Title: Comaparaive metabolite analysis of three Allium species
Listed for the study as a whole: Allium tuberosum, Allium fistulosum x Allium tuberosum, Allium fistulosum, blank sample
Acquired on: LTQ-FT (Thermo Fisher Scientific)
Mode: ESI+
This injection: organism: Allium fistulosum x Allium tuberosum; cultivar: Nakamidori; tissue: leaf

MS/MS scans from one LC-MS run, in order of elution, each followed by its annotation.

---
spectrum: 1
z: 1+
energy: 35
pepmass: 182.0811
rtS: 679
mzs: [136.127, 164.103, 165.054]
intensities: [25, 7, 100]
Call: Composition C9H12NO3+; not identified further. (p = 0.95)

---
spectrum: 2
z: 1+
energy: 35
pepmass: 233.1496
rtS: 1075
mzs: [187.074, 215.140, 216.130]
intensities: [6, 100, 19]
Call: Composition C10H21N2O4+; not identified further. (p = 0.95)

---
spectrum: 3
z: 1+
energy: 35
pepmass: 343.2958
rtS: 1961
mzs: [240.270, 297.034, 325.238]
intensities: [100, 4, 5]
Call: Composition C19H39N2O3+; not identified further. (p = 0.98)
